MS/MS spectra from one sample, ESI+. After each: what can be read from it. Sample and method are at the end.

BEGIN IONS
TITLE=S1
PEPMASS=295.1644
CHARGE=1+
91.0538 10 C7H7+
92.0559 4
93.0337 3
107.0502 4
118.0637 3
119.0493 20 C8H7O+ (C7H16N2O3 lost)
120.0488 4
129.1037 9
136.0749 100 C8H10NO+ (C7H13NO3 lost)
137.0780 12
149.1078 3
162.0536 4
173.1295 4
178.0539 3
188.0679 3
189.1411 4
190.0690 4
191.0678 5
193.1009 3
195.1120 3
204.1091 3
212.0943 3
219.0782 4
235.1429 3
237.1212 4
250.1133 4
251.1474 4
295.1639 6 C15H23N2O4+ precursor
END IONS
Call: C15H23N2O4+; most likely C15H22N2O4 as [M+H]+. No structure assigned. Class: Carboxylic acids and derivatives. Confidence 0.96. Eluted at 134 s.

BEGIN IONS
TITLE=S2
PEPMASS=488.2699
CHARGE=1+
101.0709 22 C4H9N2O+
110.0712 9 C5H8N3+
129.1023 24 C6H13N2O+
130.0482 12
132.1019 35 C6H14NO2+
136.0748 13 C8H10NO+
155.1199 8
159.1121 9 C7H15N2O2+
183.1130 69 C9H15N2O2+
184.1144 11
196.1448 10 C10H18N3O+
197.1275 59 C10H17N2O2+
201.1225 80 C9H17N2O3+
202.1298 17 C7H16N5O2+
211.1063 26 C10H15N2O3+
213.0872 9 C9H13N2O4+
215.1364 18
216.1217 14 C10H18NO4+
217.0829 13 C11H11N3O2+•
228.1342 9 C10H18N3O3+
229.1166 13
242.1486 100 C11H20N3O3+
243.1335 71 C11H19N2O4+
244.1367 10
260.1588 22 C11H22N3O4+
339.1696 10 C20H23N2O3+ (CH15N3O5 lost)
357.1741 8 C15H25N4O6+ (C6H13NO2 lost)
488.2641 10
END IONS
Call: C21H38N5O8+; most likely C21H37N5O8 as [M+H]+. No structure assigned. Confidence 0.97. Eluted at 192 s.

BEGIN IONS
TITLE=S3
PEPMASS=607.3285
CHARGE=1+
120.0802 10 C8H10N+
129.1027 10 C6H13N2O+
132.1009 22 C6H14NO2+
143.0809 10 C6H11N2O2+
159.0819 12
161.0909 13 C6H13N2O3+
173.1280 100 C8H17N2O2+
175.0698 14
187.1081 13 C8H15N2O3+
187.1485 12 C14H19+
189.0851 16
201.1231 75 C9H17N2O3+
202.1236 13
215.1388 30 C10H19N2O3+
233.1477 40
240.0982 10 C10H14N3O4+
243.1351 12 C12H15N6+
244.0880 11
258.1074 27 C10H16N3O5+
270.1439 23 C12H20N3O4+
284.1617 20
288.1541 38 C12H22N3O5+
339.1643 16
357.1778 11
389.2028 12
440.2124 20 C18H34NO11+ (C7H13N5 lost)
458.2228 11 C19H32N5O8+ (C6H15NO3 lost)
571.3025 12
END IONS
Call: C25H47N6O11+; most likely C25H46N6O11 as [M+H]+. No structure assigned. Class: Carboxylic acids and derivatives. Confidence 0.95. Eluted at 209 s.

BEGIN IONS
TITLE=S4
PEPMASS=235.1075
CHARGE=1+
66.0606 5
89.0324 5
116.0471 8
117.0596 5
118.0650 22 C8H8N+ (C4H7NO3 lost)
120.0796 7 C8H10N+ (C4H5NO3 lost)
122.0639 6
131.0704 8 C6H11O3+ (C6H4N2 lost)
145.0750 25 C9H9N2+ (C3H6O3 lost)
146.0845 11 C9H10N2+•
147.0912 56 C9H11N2+ (C3H4O3 lost)
148.0938 9
150.0245 6
152.0815 5
156.0934 5
161.1069 28 C10H13N2+ (C2H2O3 lost)
162.1080 5
173.0704 50 C10H9N2O+ (C2H6O2 lost)
174.0779 9
186.0892 5
189.1023 16 C11H13N2O+ (CH2O2 lost)
191.0813 100 C10H11N2O2+ (C2H4O lost)
192.0852 14
207.1090 5
217.0120 5
217.0968 51 C12H13N2O2+ (H2O lost)
218.0980 6
235.1080 12 C12H15N2O3+ precursor
END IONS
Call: The ion is C12H15N2O3+. Confidence 1.00. Eluted at 226 s.

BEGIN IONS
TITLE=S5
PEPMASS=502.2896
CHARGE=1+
100.0774 5
119.0504 3
120.0814 5 C8H10N+
129.1022 5 C6H13N2O+
129.1377 3
136.0753 5 C8H10NO+
137.0592 25 C8H9O2+
171.1148 3
178.0893 3
179.0693 11 C10H11O3+
180.1051 4
197.1264 5
215.1392 5 C10H19N2O3+
223.1038 3
226.1185 3
229.1519 3
234.1118 3
236.0824 3
236.1279 100 C13H18NO3+
237.1304 21
243.1296 3
250.1422 9 C14H20NO3+
258.1096 3
307.2053 8 C22H27O+ (C5H13N3O5 lost)
324.2250 6
484.2692 3
485.2593 3
502.2901 51 C27H40N3O6+ precursor
END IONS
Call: C27H40N3O6+; most likely C27H39N3O6 as [M+H]+. No structure assigned. Class: Phenols. Confidence 0.94. Eluted at 234 s.
Possible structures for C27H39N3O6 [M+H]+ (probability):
- COc1cc(CCC(=O)NCCCCNCCCNC(=O)CCc2ccc(O)c(OC)c2)ccc1O (in silico) 0.20
- COc1ccc(CCC(=O)NCCCCNCCCNC(=O)CCc2ccc(OC)c(O)c2)cc1O (in silico) 0.04
- not listed 0.76

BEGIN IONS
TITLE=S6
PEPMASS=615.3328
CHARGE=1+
136.0773 9
147.0725 6
157.0965 32 C7H13N2O2+
167.0810 48 C8H11N2O2+
168.0864 11
173.1289 13 C8H17N2O2+
185.0913 66 C8H13N2O3+
186.0953 9
201.1227 75 C9H17N2O3+
202.1199 6
203.1376 28 C9H19N2O3+
204.1450 7 C7H18N5O2+
229.1171 21 C10H17N2O4+
229.1528 9
252.1710 8 C13H22N3O2+
280.1645 45 C14H22N3O3+
281.1677 11
290.1707 23 C12H24N3O5+
298.1751 18 C14H24N3O4+
303.0500 10
326.1713 14 C15H24N3O5+
369.2161 19
387.2228 100
388.2260 18
395.1894 14
413.2030 8 C18H29N4O7+
508.2799 7
526.2855 6 C24H40N5O8+ (C3H7NO2 lost)
END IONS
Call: C27H47N6O10+; most likely C27H46N6O10 as [M+H]+. No structure assigned. Confidence 0.97. Eluted at 240 s.

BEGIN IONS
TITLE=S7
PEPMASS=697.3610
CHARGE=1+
110.0725 1
120.0791 1
126.0567 1 C3H9FNO3+
133.0860 1
136.0766 1 C5H11FNO2+
147.0726 1
173.1275 1 C8H17N2O2+
180.1031 1 C7H15FNO3+
182.0806 1 C9H12NO3+
187.0754 1
187.1415 1
199.1164 1
207.1176 1
217.0821 1 C9H9N6O+
219.0811 1
223.1040 1
229.1173 1
258.1063 1 C8H14N6O4+•
265.1571 1
282.1197 1 C11H16N5O4+
297.1573 1
302.1110 1
324.1532 1
368.1618 1
381.2124 1
523.2100 1
695.3401 1
697.3614 100 C38H46FN8O4+ precursor
END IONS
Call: Formula C38H45FN8O4 ([M+H]+), rings plus double bonds: 20. No structure assigned. Eluted at 249 s.

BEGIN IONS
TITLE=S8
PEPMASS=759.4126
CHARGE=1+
129.0659 14 C5H9N2O2+
129.1013 31 C6H13N2O+
157.0582 14
173.1287 100 C8H17N2O2+
174.1331 17
180.0968 21
181.1018 16
198.1276 14
201.1240 52
226.1542 22
228.1003 14
229.1546 86 C11H21N2O3+
260.1086 14 C15H15FNO2+
268.1271 15 C10H16N6O3+•
316.1729 19 C14H20N8O+•
327.1684 14
333.1415 16 C13H17N8O3+
376.2235 13
390.1981 14
400.2197 17
412.2570 16 C24H34N3O3+
428.2096 23
473.2922 18
511.2896 20
512.1656 15 C34H23FNO3+
515.2457 17
757.2689 14
757.4206 20
END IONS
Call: C44H52FN8O3+ fits the precursor and fragments; [M+H]+ of C44H51FN8O3. Structure not assigned. Eluted at 271 s.

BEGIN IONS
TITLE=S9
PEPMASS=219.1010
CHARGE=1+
105.0693 11 C8H9+ (C5H6O3 lost)
107.0487 17 C7H7O+ (C6H8O2 lost)
115.0537 25 C9H7+ (C4H8O3 lost)
116.0596 8
117.0695 57 C9H9+ (C4H6O3 lost)
127.0532 8 C10H7+ (C3H8O3 lost)
128.0616 14 C10H8+•
129.0690 16 C10H9+ (C3H6O3 lost)
130.0761 8
131.0483 22 C9H7O+ (C4H8O2 lost)
131.0843 9 C10H11+ (C3H4O3 lost)
143.0844 13 C11H11+ (C2H4O3 lost)
145.0635 19 C10H9O+ (C3H6O2 lost)
145.1001 70 C11H13+ (C2H2O3 lost)
146.0716 21 C10H10O+•
146.1038 14
153.0689 31 C12H9+ (CH6O3 lost)
154.0768 13 C12H10+•
155.0591 10
155.0850 92 C12H11+ (CH2O2 + H2O lost)
156.0892 19
157.0651 7 C11H9O+ (C2H6O2 lost)
158.0713 23 C11H10O+•
159.0794 7 C11H11O+ (C2H4O2 lost)
163.0739 34 C10H11O2+ (C3H4O lost)
173.0951 100 C12H13O+ (CH2O2 lost)
174.0987 15
219.1021 15 C13H15O3+ precursor
END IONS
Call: The ion is C13H15O3+. Confidence 1.00. Eluted at 314 s.

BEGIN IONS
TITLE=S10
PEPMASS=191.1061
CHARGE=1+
64.9230 1
86.0823 1
91.0537 9 C7H7+ (C5H8O2 lost)
92.0566 2
102.0467 1
103.0540 5 C8H7+ (C4H8O2 lost)
104.0639 2
105.0694 7 C8H9+ (C4H6O2 lost)
107.0489 14 C7H7O+ (C5H8O lost)
115.0536 39 C9H7+ (C3H8O2 lost)
116.0595 10
117.0696 100 C9H9+ (C3H6O2 lost)
118.0743 20
119.0818 5
128.0618 6
129.0696 7 C10H9+ (C2H6O2 lost)
130.0759 8
131.0514 1
131.0822 3
135.0801 2
143.0850 4 C11H11+ (CH4O2 lost)
145.0641 2
145.1008 33 C11H13+ (CH2O2 lost)
146.1032 8
158.0769 1
163.0743 4
164.0763 1
191.1051 4 C12H15O2+ precursor
END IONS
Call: The ion is C12H15O2+. Confidence 1.00. Eluted at 315 s.

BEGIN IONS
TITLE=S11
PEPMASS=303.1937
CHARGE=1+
105.0686 31 C8H9+ (C11H18O3 lost)
117.0687 81 C9H9+ (C10H18O3 lost)
119.0833 19
129.0686 26 C10H9+ (C9H18O3 lost)
131.0839 42
133.0988 21
143.0844 75 C11H11+ (C8H16O3 lost)
145.1002 22 C11H13+ (C8H14O3 lost)
147.1157 27 C11H15+ (C8H12O3 lost)
149.1295 20
155.0850 21 C12H11+ (C7H16O3 lost)
157.0999 65 C12H13+ (C7H14O3 lost)
159.1154 63 C12H15+ (C7H12O3 lost)
161.1327 21 C12H17+ (C7H10O3 lost)
180.0998 30
183.1156 50 C14H15+ (C5H12O3 lost)
197.1312 40 C15H17+ (C4H10O3 lost)
199.1469 100 C15H19+ (C4H8O3 lost)
211.1469 23 C16H19+ (C3H8O3 lost)
227.1416 35
229.1935 39 C17H25+ (C2H2O3 lost)
239.1782 90 C18H23+ (CH2O2 + H2O lost)
240.1812 25
245.1520 19
257.1893 81 C18H25O+ (CH2O2 lost)
258.1935 21
267.1724 20 C19H23O+ (2 H2O lost)
285.1841 43 C19H25O2+ (H2O lost)
END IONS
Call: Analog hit: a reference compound | CC1C(=O)CC2C3CCC(C(=O)O)C12CC3(C)CO | [M+H-H2O]+ | delta +54.0470 | +C4H6. That gives C19H27O3+. The scaffold is a hypothesis. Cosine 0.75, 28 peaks. Eluted at 325 s.

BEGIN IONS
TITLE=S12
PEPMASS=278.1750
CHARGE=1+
91.0522 5
103.0533 29 C8H7+ (C8H17NO3 lost)
107.0493 5 C7H7O+ (C9H17NO2 lost)
112.0758 64 C6H10NO+ (C10H14O2 lost)
119.0853 10 C9H11+ (C7H13NO3 lost)
123.0433 70 C7H7O2+ (C9H17NO lost)
124.0452 5
124.1107 6 C8H14N+ (C8H10O3 lost)
126.0883 5
131.0491 75 C9H7O+ (C7H17NO2 lost)
132.0544 6
133.0652 23 C9H9O+ (C7H15NO2 lost)
141.1110 6
145.0997 5
147.0803 26 C10H11O+ (C6H13NO2 lost)
149.0213 5
149.0591 75 C9H9O2+ (C7H15NO lost)
151.0715 5
156.1389 5 C9H18NO+ (C7H6O2 lost)
168.1021 5 C9H14NO2+ (C7H10O lost)
168.1377 94 C10H18NO+ (C6H6O2 lost)
169.1418 18
173.0929 6
175.0818 9
193.0866 23 C11H13O3+ (C5H11N lost)
234.1257 8
260.1640 14 C16H22NO2+ (H2O lost)
278.1747 100 C16H24NO3+ precursor
END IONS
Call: C16H24NO3+; most likely C16H23NO3 as [M+H]+. No structure assigned. Confidence 0.79. Eluted at 335 s.
Possible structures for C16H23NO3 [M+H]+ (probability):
- O=C(CCCCc1ccc(O)c(O)c1)N1CCCCC1 0.44
- not listed 0.56

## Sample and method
Organisms in the study include: Homo sapiens, Rattus norvegicus
Acquired on: maXis
Preparation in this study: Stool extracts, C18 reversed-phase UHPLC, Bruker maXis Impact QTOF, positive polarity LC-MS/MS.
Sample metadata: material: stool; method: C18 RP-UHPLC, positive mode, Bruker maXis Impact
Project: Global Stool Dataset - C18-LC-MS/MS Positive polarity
